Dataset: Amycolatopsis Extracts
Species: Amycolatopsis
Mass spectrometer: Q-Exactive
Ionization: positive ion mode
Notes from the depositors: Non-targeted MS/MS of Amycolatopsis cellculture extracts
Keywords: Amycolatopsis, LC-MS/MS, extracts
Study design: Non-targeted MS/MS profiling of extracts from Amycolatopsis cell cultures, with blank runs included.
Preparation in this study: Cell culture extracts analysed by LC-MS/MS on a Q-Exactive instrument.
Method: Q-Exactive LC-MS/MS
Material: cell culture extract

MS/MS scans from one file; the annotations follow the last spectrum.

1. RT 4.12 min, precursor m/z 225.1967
dominant (40-100%): 180.1747 [C12H22N+] | intermediate (10-40%): 124.1121 [C8H14N+] 208.1695 [C13H22NO+] | minor (0-10%): 79.0545 81.0701 [C6H9+] 82.0652 83.0854 84.0808 93.0699 [C7H9+] 95.0855 [C7H11+] 96.0809 [C6H10N+] 97.1011 98.0963 105.0335 107.0855 [C8H11+] 109.1011 110.0965 [C7H12N+] 121.1013 [C9H13+] 135.1169 138.1278 [C9H16N+] 147.0440 147.1169 163.1483 [C12H19+] 190.1589 [C13H20N+] 207.0808 207.1381 225.1979 [C13H25N2O+ (precursor)]
2. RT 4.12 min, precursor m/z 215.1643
dominant (40-100%): 81.0700 [C6H9+] 95.0856 [C7H11+] 151.1481 215.1640 [C12H23O3+ (precursor)] | intermediate (10-40%): 83.0857 [C6H11+] 93.0700 [C7H9+] 109.1013 [C8H13+] 119.0856 [C9H11+] 121.1012 [C9H13+] 133.1010 [C10H13+] 161.1326 [C12H17+] | minor (0-10%): 79.0543 [C6H7+] 85.0649 [C5H9O+] 87.0805 [C5H11O+] 91.0543 [C7H7+] 97.0647 [C6H9O+] 97.1011 [C7H13+] 99.0803 [C6H11O+] 105.0699 [C8H9+] 111.1168 [C8H15+] 135.1167 [C10H15+] 137.1329 [C10H17+] 145.1001 165.1636 169.1585 173.0709 173.0969 179.1428 [C12H19O+] 197.1537
3. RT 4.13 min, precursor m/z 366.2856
dominant (40-100%): 157.1225 [C9H17O2+] | intermediate (10-40%): 81.0701 [C6H9+] 99.0805 [C6H11O+] 101.0962 [C6H13O+] 115.0754 [C6H11O2+] 117.0910 [C6H13O2+] 349.2588 [C18H37O6+] | minor (0-10%): 87.0441 97.0649 [C6H9O+] 175.1328 [C9H19O3+] 193.1435 215.1644 233.1744 303.1946
4. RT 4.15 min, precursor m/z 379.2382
dominant (40-100%): 336.1830 [C21H24N2O2+•] 337.1909 [C21H25N2O2+] 379.2383 [C24H31N2O2+ (precursor)] | intermediate (10-40%): 221.1076 [C15H13N2+] 319.1804 [C21H23N2O+] | minor (0-10%): 208.0995 [C14H12N2+•] 209.1074 [C14H13N2+] 222.1153 235.1238 291.1852 [C20H23N2+] 301.1696 [C21H21N2+] 333.2313 361.2275 [C24H29N2O+]
5. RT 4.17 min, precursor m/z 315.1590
dominant (40-100%): 187.0754 [C12H11O2+] 315.1579 [C19H23O4+ (precursor)] | intermediate (10-40%): 149.0599 [C9H9O2+] 269.1537 [C18H21O2+] | minor (0-10%): 81.0701 [C6H9+] 105.0335 [C7H5O+] 171.0807 199.0755 [C13H11O2+] 213.0912 [C14H13O2+] 227.1433 [C16H19O+] 269.1282 269.1893 298.0261

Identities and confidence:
1 (225.1967): Ion formula C13H25N2O+; adduct and structure open. Estimated probability 0.98.
2 (215.1643): Level 3: related to the [M+H]+ ion of 3-Hydroxydecanoic acid, CCCCCCCC(O)CC(=O)O, with +C2H2 (+26.0157 Da). Ion C12H23O3+, neutral C12H22O3. The link is tentative.
3 (366.2856): Likely formula C18H36O6 ([M+NH4]+, ion C18H40NO6+).
Possible structures for C18H36O6 [M+NH4]+ (probability): C=CCOCC(C)OCC(C)OCC(C)OCC(C)OCC(C)O: 0.17; CC1COC(C)COC(C)COC(C)COC(C)COC(C)CO1: 0.11; 1,5,9,13,17,21-hexaoxacyclotetracosane, C1COCCCOCCCOCCCOCCCOCCCOC1: 0.07; C=CCOC(C)COC(C)COC(C)COC(C)COC(C)CO: 0.04; something else: 0.61
4 (379.2382): Likely formula C24H30N2O2 ([M+H]+, ion C24H31N2O2+).
5 (315.1590): Ion formula C19H23O4+; adduct and structure open.
